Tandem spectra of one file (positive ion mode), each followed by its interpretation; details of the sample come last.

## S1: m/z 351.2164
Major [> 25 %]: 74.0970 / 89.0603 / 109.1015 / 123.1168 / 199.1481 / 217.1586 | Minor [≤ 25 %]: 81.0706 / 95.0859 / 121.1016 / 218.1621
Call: Ion C20H31O5+, likely [M+H]+ of C20H30O5; structure open. Confidence 0.95. Observed at 467 s.
Peak formulas, by exact mass: 217.1586 C15H21O+ | 199.1481 C15H19+ | 109.1015 C8H13+ | 95.0859 C7H11+ | 81.0706 C6H9+

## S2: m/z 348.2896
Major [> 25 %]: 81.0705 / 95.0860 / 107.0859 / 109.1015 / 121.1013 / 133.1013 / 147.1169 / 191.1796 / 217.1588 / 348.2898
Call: Composition C22H38NO2+; not identified further. Confidence 0.99. Observed at 468 s.
Peak formulas, by exact mass: 348.2898 C22H38NO2+ (precursor) | 217.1588 C15H21O+ | 191.1796 C14H23+ | 109.1015 C8H13+ | 107.0859 C8H11+ | 95.0860 C7H11+ | 81.0705 C6H9+

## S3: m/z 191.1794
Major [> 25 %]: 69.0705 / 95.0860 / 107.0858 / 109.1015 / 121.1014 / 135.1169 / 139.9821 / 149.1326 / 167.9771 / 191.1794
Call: Composition C14H23+; not identified further. Confidence 1.00. Observed at 468 s.
Peak formulas, by exact mass: 191.1794 C14H23+ (precursor) | 149.1326 C11H17+ loss of C3H6 | 109.1015 C8H13+ loss of C6H10 | 107.0858 C8H11+ loss of C6H12 | 95.0860 C7H11+ loss of C7H12 | 69.0705 C5H9+

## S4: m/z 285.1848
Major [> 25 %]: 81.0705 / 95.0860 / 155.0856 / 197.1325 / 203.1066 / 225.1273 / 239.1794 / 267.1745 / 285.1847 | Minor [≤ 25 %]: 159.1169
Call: Composition C19H25O2+; not identified further. Confidence 1.00. Observed at 469 s.
Peak formulas, by exact mass: 285.1847 C19H25O2+ (precursor) | 267.1745 C19H23O+ loss of H2O | 239.1794 C18H23+ loss of CH2O2 | 225.1273 C16H17O+ loss of C3H8O | 203.1066 C13H15O2+ loss of C6H10 | 197.1325 C15H17+ loss of C4H8O2 | 155.0856 C12H11+ | 95.0860 C7H11+ | 81.0705 C6H9+

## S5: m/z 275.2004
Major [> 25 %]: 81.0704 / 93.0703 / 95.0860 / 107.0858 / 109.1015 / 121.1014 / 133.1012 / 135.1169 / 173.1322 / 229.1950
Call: Composition C18H27O2+; not identified further. Confidence 1.00. Observed at 470 s.
Peak formulas, by exact mass: 229.1950 C17H25+ loss of CH2O2 | 109.1015 C8H13+ | 107.0858 C8H11+ | 95.0860 C7H11+ | 93.0703 C7H9+ | 81.0704 C6H9+

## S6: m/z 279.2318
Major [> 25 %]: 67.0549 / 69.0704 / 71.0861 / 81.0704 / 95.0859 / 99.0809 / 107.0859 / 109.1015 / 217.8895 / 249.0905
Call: Composition C18H31O2+; not identified further. Confidence 1.00. Observed at 470 s.
Peak formulas, by exact mass: 109.1015 C8H13+ | 107.0859 C8H11+ | 99.0809 C6H11O+ | 95.0859 C7H11+ | 81.0704 C6H9+ | 71.0861 C5H11+ | 69.0704 C5H9+ | 67.0549 C5H7+

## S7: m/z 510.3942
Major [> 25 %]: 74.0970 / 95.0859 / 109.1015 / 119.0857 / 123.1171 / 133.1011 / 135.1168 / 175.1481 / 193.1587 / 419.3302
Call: Tentative composition C33H52NO3+. This ion alone may not settle the call. Confidence 0.84. Observed at 472 s.
Peak formulas, by exact mass: 193.1587 C13H21O+ | 175.1481 C13H19+ | 119.0857 C9H11+ | 109.1015 C8H13+ | 95.0859 C7H11+ | 74.0970 C4H12N+

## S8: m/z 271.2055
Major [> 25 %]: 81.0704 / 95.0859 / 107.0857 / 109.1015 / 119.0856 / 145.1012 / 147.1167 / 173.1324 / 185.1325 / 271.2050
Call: Composition C19H27O+; not identified further. Confidence 1.00. Observed at 472 s.
Peak formulas, by exact mass: 271.2050 C19H27O+ (precursor) | 185.1325 C14H17+ loss of C5H10O | 119.0856 C9H11+ | 109.1015 C8H13+ | 107.0857 C8H11+ | 95.0859 C7H11+ | 81.0704 C6H9+

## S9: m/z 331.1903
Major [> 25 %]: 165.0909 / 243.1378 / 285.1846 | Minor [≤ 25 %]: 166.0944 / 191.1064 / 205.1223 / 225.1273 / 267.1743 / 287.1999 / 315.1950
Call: Ion C20H27O4+, likely [M+H]+ of C20H26O4; structure open. Confidence 0.88. Observed at 473 s.
Peak formulas, by exact mass: 285.1846 C19H25O2+ loss of CH2O2 | 267.1743 C19H23O+ loss of CH2O2 + H2O | 243.1378 C16H19O2+ loss of C4H8O2 | 225.1273 C16H17O+ | 205.1223 C13H17O2+ | 191.1064 C12H15O2+ | 165.0909 C10H13O2+

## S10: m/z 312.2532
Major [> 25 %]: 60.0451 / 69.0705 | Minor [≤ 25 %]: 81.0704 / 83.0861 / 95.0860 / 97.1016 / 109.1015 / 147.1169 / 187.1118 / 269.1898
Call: Composition C18H34NO3+; not identified further. Confidence 0.92. Observed at 473 s.
Peak formulas, by exact mass: 109.1015 C8H13+ | 97.1016 C7H13+ | 95.0860 C7H11+ | 83.0861 C6H11+ | 81.0704 C6H9+ | 69.0705 C5H9+ | 60.0451 C2H6NO+

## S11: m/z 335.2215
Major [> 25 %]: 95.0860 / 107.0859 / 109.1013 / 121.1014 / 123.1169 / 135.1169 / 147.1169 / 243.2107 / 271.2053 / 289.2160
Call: Ion C20H31O4+, likely [M+H]+ of C20H30O4; structure open. Confidence 0.95. Observed at 474 s.
Peak formulas, by exact mass: 289.2160 C19H29O2+ loss of CH2O2 | 271.2053 C19H27O+ loss of CH2O2 + H2O | 243.2107 C18H27+ loss of C2H4O4 | 109.1013 C8H13+ | 107.0859 C8H11+ | 95.0860 C7H11+
Candidates for C20H30O4 [M+H]+, with the chance of each: C=CC1(C)CC(O)C2(CCC3C(C)(C(=O)O)CCCC3(C)C2=O)C1: 12% | CC1(C(=O)O)CCCC2(C)C3CCC4CC3(CCC12)CC4C(=O)O: 10% | Agathic acid, C=C1CCC2C(C)(C(=O)O)CCCC2(C)C1CCC(C)=CC(=O)O: 5% | CC12CCC3C4(C)CCCC(C)(C(=O)O)C4CCC3(C1)C(O)C2=O: 4% | CC1C(=O)C23CCC4C(C)(C(=O)O)CCCC4(C)C2(O)CCC1C3: 4% | other: 65%

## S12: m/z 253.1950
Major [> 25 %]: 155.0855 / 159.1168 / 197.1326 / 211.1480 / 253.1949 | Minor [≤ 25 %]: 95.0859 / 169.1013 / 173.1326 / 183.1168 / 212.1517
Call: Composition C19H25+; not identified further. Confidence 1.00. Observed at 475 s.
Peak formulas, by exact mass: 253.1949 C19H25+ (precursor) | 211.1480 C16H19+ loss of C3H6 | 197.1326 C15H17+ loss of C4H8 | 183.1168 C14H15+ loss of C5H10 | 169.1013 C13H13+ loss of C6H12 | 155.0855 C12H11+ loss of C7H14 | 95.0859 C7H11+

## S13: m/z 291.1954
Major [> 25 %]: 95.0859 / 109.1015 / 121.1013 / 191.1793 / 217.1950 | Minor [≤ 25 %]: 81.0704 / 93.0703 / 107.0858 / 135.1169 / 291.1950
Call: Composition C18H27O3+; not identified further. Confidence 0.99. Observed at 475 s.
Peak formulas, by exact mass: 291.1950 C18H27O3+ (precursor) | 217.1950 C16H25+ loss of C2H2O3 | 191.1793 C14H23+ | 109.1015 C8H13+ | 107.0858 C8H11+ | 95.0859 C7H11+ | 93.0703 C7H9+ | 81.0704 C6H9+

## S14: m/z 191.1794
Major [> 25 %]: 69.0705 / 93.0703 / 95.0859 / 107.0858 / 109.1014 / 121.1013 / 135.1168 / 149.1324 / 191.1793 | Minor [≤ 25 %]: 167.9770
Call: Composition C14H23+; not identified further. Confidence 1.00. Observed at 476 s.
Peak formulas, by exact mass: 191.1793 C14H23+ (precursor) | 149.1324 C11H17+ loss of C3H6 | 109.1014 C8H13+ loss of C6H10 | 107.0858 C8H11+ loss of C6H12 | 95.0859 C7H11+ loss of C7H12 | 93.0703 C7H9+ loss of C7H14 | 69.0705 C5H9+

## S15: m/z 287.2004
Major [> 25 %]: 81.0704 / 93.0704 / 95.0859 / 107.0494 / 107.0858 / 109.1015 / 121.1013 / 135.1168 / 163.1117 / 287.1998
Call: Composition C19H27O2+; not identified further. Confidence 1.00. May be an in-source fragment of S9. Observed at 477 s.
Peak formulas, by exact mass: 287.1998 C19H27O2+ (precursor) | 163.1117 C11H15O+ | 109.1015 C8H13+ | 107.0858 C8H11+ | 107.0494 C7H7O+ | 95.0859 C7H11+ | 93.0704 C7H9+ | 81.0704 C6H9+

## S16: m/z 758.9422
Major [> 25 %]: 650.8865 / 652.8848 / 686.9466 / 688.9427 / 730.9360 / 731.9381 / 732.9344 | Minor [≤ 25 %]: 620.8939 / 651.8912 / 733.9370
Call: Not annotated. Observed at 477 s.

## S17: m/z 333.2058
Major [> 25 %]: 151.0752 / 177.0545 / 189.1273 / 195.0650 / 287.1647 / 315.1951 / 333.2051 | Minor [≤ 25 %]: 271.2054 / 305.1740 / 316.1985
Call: Composition C20H29O4+; not identified further. Confidence 1.00. Observed at 479 s.
Peak formulas, by exact mass: 333.2051 C20H29O4+ (precursor) | 315.1951 C20H27O3+ loss of H2O | 287.1647 C18H23O3+ loss of C2H6O | 271.2054 C19H27O+ loss of CH2O3 | 195.0650 C10H11O4+ | 189.1273 C13H17O+ | 177.0545 C10H9O3+ | 151.0752 C9H11O2+

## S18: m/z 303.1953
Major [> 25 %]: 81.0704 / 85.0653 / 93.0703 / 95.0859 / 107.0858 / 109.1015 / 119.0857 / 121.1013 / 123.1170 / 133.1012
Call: Composition C19H27O3+; not identified further. Confidence 1.00. Observed at 479 s.
Peak formulas, by exact mass: 119.0857 C9H11+ | 109.1015 C8H13+ | 107.0858 C8H11+ | 95.0859 C7H11+ | 93.0703 C7H9+ | 85.0653 C5H9O+ | 81.0704 C6H9+

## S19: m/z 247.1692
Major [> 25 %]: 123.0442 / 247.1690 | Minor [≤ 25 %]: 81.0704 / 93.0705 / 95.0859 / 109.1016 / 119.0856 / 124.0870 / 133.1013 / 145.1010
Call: Composition C16H23O2+; not identified further. Confidence 1.00. Observed at 479 s.
Peak formulas, by exact mass: 247.1690 C16H23O2+ (precursor) | 123.0442 C7H7O2+ | 119.0856 C9H11+ | 109.1016 C8H13+ | 95.0859 C7H11+ | 93.0705 C7H9+ | 81.0704 C6H9+

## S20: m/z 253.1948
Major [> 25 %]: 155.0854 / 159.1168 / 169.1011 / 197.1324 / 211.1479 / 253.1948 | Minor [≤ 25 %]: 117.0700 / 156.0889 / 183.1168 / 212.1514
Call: Composition C19H25+; not identified further. Confidence 1.00. Observed at 481 s.
Peak formulas, by exact mass: 253.1948 C19H25+ (precursor) | 211.1479 C16H19+ loss of C3H6 | 197.1324 C15H17+ loss of C4H8 | 183.1168 C14H15+ loss of C5H10 | 169.1011 C13H13+ loss of C6H12 | 155.0854 C12H11+ loss of C7H14 | 117.0700 C9H9+

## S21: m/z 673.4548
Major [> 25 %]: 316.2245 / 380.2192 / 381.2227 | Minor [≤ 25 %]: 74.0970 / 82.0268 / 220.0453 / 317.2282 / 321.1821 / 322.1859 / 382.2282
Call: No annotation. Observed at 481 s.

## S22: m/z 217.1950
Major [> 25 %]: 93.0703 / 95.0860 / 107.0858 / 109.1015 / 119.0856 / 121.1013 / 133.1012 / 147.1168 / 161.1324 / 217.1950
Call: Composition C16H25+; not identified further. Confidence 1.00. Observed at 481 s.
Peak formulas, by exact mass: 217.1950 C16H25+ (precursor) | 161.1324 C12H17+ loss of C4H8 | 119.0856 C9H11+ loss of C7H14 | 109.1015 C8H13+ | 107.0858 C8H11+ | 95.0860 C7H11+ | 93.0703 C7H9+

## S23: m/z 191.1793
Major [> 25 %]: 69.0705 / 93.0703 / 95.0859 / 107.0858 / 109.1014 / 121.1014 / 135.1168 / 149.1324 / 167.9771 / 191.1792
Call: Composition C14H23+; not identified further. Confidence 1.00. Observed at 481 s.
Peak formulas, by exact mass: 191.1792 C14H23+ (precursor) | 149.1324 C11H17+ loss of C3H6 | 109.1014 C8H13+ loss of C6H10 | 107.0858 C8H11+ loss of C6H12 | 95.0859 C7H11+ loss of C7H12 | 93.0703 C7H9+ loss of C7H14 | 69.0705 C5H9+

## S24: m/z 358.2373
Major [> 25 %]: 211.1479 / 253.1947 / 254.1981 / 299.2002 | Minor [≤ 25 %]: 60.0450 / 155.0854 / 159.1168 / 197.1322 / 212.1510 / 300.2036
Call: Composition C22H32NO3+; not identified further. Confidence 0.99. Observed at 482 s.
Peak formulas, by exact mass: 299.2002 C20H27O2+ loss of C2H5NO | 253.1947 C19H25+ | 211.1479 C16H19+ | 197.1322 C15H17+ | 155.0854 C12H11+ | 60.0450 C2H6NO+

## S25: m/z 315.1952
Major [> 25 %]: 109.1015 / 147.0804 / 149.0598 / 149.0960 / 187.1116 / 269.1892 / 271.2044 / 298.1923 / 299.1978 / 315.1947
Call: Composition C20H27O3+; not identified further. Confidence 0.99. Observed at 483 s.
Peak formulas, by exact mass: 315.1947 C20H27O3+ (precursor) | 298.1923 C20H26O2+• | 187.1116 C13H15O+ | 149.0960 C10H13O+ | 149.0598 C9H9O2+ | 147.0804 C10H11O+ | 109.1015 C8H13+
Candidates, with the chance of each: CC(C)c1ccc2c(c1)C(=O)CC1C(C)(C(=O)O)CCCC21C as [M+H]+: 29% | CC(C)c1ccc2c(c1)C(OO)CC1C(C)(C(=O)O)CCCC21C as [M+H-H2O]+: 12% | 12-Oxograndiflorenic acid, C=C1CC23CCC4C(C)(C(=O)O)CCCC4(C)C2=CC(=O)C1C3 as [M+H]+: 11% | CC(C)c1ccc2c(c1)C(=O)CC1C(C)(OC=O)CCCC21C as [M+H]+: 8% | other: 40%

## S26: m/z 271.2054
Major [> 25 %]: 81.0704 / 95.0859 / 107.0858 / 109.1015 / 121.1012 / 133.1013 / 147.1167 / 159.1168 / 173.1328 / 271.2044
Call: No confident match or formula. Observed at 484 s.

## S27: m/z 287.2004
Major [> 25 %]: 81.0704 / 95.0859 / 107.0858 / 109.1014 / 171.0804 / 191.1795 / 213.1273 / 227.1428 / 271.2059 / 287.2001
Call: Composition C19H27O2+; not identified further. Confidence 1.00. Observed at 485 s.
Peak formulas, by exact mass: 287.2001 C19H27O2+ (precursor) | 227.1428 C16H19O+ loss of C3H8O | 213.1273 C15H17O+ loss of C4H10O | 191.1795 C14H23+ loss of C5H4O2 | 171.0804 C12H11O+ | 109.1014 C8H13+ | 107.0858 C8H11+ | 95.0859 C7H11+ | 81.0704 C6H9+

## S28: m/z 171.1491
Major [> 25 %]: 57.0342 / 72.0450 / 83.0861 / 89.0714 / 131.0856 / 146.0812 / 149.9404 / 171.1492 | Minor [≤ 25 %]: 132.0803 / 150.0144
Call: Ion C9H19N2O+, likely [M+H]+ of C9H18N2O; structure open. Confidence 0.92. Observed at 485 s.
Peak formulas, by exact mass: 171.1492 C9H19N2O+ (precursor) | 89.0714 C3H9N2O+ loss of C6H10 | 83.0861 C6H11+ loss of C3H8N2O | 72.0450 C3H6NO+ loss of C6H13N | 57.0342 C3H5O+

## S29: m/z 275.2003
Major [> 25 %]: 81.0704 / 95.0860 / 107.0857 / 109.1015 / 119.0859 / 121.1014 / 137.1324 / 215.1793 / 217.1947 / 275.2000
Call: Composition C18H27O2+; not identified further. Confidence 1.00. Observed at 485 s.
Peak formulas, by exact mass: 275.2000 C18H27O2+ (precursor) | 217.1947 C16H25+ loss of C2H2O2 | 215.1793 C16H23+ loss of C2H4O2 | 137.1324 C10H17+ | 119.0859 C9H11+ | 109.1015 C8H13+ | 107.0857 C8H11+ | 95.0860 C7H11+ | 81.0704 C6H9+

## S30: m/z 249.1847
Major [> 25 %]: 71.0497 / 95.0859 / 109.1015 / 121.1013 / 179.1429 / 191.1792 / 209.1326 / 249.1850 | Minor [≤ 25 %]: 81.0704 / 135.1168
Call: Composition C16H25O2+; not identified further. Confidence 1.00. Observed at 485 s.
Peak formulas, by exact mass: 249.1850 C16H25O2+ (precursor) | 191.1792 C14H23+ loss of C2H2O2 | 179.1429 C12H19O+ loss of C4H6O | 109.1015 C8H13+ | 95.0859 C7H11+ | 81.0704 C6H9+ | 71.0497 C4H7O+

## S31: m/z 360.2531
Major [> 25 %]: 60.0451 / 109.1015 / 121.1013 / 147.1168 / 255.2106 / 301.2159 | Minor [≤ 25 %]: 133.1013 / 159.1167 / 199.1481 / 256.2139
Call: Ion C22H34NO3+, likely [M+H]+ of C22H33NO3; structure open. Class: Prenol lipids. Confidence 0.96. Observed at 487 s.
Peak formulas, by exact mass: 301.2159 C20H29O2+ loss of C2H5NO | 255.2106 C19H27+ | 199.1481 C15H19+ | 109.1015 C8H13+ | 60.0451 C2H6NO+

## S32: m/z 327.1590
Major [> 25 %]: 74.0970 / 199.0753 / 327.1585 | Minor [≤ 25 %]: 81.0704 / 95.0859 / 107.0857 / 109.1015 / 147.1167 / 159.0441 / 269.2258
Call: Ion C20H23O4+, likely [M+H]+ of C20H22O4; structure open. Confidence 0.92. Observed at 487 s.
Peak formulas, by exact mass: 327.1585 C20H23O4+ (precursor) | 199.0753 C13H11O2+ | 159.0441 C10H7O2+ | 109.1015 C8H13+ | 107.0857 C8H11+ | 95.0859 C7H11+ | 81.0704 C6H9+
Candidates for C20H22O4 [M+H]+, with the chance of each: CC1(C(=O)O)CCCC2(C)c3ccc4ccoc4c(=O)c3CCC12 (in silico): 13% | Cc1coc2c(O)c3c(cc12)C1CC2C(C)(C)CCCC32C(=O)O1: 8% | other: 79%

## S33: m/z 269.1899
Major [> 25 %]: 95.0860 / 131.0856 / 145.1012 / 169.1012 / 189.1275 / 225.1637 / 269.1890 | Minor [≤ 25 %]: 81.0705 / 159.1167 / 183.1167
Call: Composition C19H25O+; not identified further. Confidence 1.00. Observed at 487 s.
Peak formulas, by exact mass: 269.1890 C19H25O+ (precursor) | 225.1637 C17H21+ loss of C2H4O | 189.1275 C13H17O+ loss of C6H8 | 183.1167 C14H15+ loss of C5H10O | 169.1012 C13H13+ | 95.0860 C7H11+ | 81.0705 C6H9+

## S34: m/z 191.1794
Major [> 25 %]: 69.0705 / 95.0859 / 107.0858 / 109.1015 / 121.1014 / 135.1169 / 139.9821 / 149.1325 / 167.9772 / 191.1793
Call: Composition C14H23+; not identified further. Confidence 1.00. Observed at 488 s.
Peak formulas, by exact mass: 191.1793 C14H23+ (precursor) | 149.1325 C11H17+ loss of C3H6 | 109.1015 C8H13+ loss of C6H10 | 107.0858 C8H11+ loss of C6H12 | 95.0859 C7H11+ loss of C7H12 | 69.0705 C5H9+

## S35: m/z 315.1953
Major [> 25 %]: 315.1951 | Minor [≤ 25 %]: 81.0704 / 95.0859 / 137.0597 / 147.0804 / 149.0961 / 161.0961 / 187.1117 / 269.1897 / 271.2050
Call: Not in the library, but it fragments like 9-hydroxy-1,4a-dimethyl-7-propan-2-yl-2,3,4,9,10,10a-hexahydrophenanthrene-1-carboxylic acid (CC(C)c1ccc2c(c1)C(O)CC1C(C)(C(=O)O)CCCC21C) offset by -2.0157 = -H2. 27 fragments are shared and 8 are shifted. That gives C20H26O3 ([M+H]+). The scaffold is a hypothesis. Observed at 488 s.
Peak formulas, by exact mass: 315.1951 C20H27O3+ (precursor) | 269.1897 C19H25O+ loss of CH2O2 | 187.1117 C13H15O+ | 161.0961 C11H13O+ | 149.0961 C10H13O+ | 147.0804 C10H11O+ | 95.0859 C7H11+ | 81.0704 C6H9+

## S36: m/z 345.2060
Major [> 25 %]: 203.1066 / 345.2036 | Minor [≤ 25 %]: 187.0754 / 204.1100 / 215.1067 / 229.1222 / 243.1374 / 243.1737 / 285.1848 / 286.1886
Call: Ion C21H29O4+, likely [M+H]+ of C21H28O4; structure open. Confidence 0.96. Observed at 489 s.
Peak formulas, by exact mass: 345.2036 C21H29O4+ (precursor) | 285.1848 C19H25O2+ loss of C2H4O2 | 243.1374 C16H19O2+ | 229.1222 C15H17O2+ | 215.1067 C14H15O2+ | 203.1066 C13H15O2+ | 187.0754 C12H11O2+

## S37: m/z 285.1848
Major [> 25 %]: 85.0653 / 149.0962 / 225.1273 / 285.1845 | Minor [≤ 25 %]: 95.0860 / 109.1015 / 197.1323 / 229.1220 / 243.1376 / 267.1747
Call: Composition C19H25O2+; not identified further. Confidence 1.00. Observed at 492 s.
Peak formulas, by exact mass: 285.1845 C19H25O2+ (precursor) | 267.1747 C19H23O+ loss of H2O | 243.1376 C16H19O2+ loss of C3H6 | 229.1220 C15H17O2+ loss of C4H8 | 225.1273 C16H17O+ loss of C3H8O | 197.1323 C15H17+ loss of C4H8O2 | 149.0962 C10H13O+ | 109.1015 C8H13+ | 95.0860 C7H11+ | 85.0653 C5H9O+

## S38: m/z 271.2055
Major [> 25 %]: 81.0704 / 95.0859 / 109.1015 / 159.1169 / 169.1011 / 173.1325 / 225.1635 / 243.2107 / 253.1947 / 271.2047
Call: Composition C19H27O+; not identified further. Confidence 1.00. Observed at 493 s.
Peak formulas, by exact mass: 271.2047 C19H27O+ (precursor) | 253.1947 C19H25+ loss of H2O | 243.2107 C18H27+ loss of CO | 225.1635 C17H21+ loss of C2H6O | 169.1011 C13H13+ | 109.1015 C8H13+ | 95.0859 C7H11+ | 81.0704 C6H9+

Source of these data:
Source given for the study: environmental samples
MS platform: Q Exactive HF
Preparation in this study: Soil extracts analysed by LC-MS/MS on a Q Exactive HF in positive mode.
Run details: material: forest soil; setting: forest; method: positive mode LC-MS/MS, Q Exactive HF
Title: Tuebingen Forest Soil Meta-Metabolome
Repository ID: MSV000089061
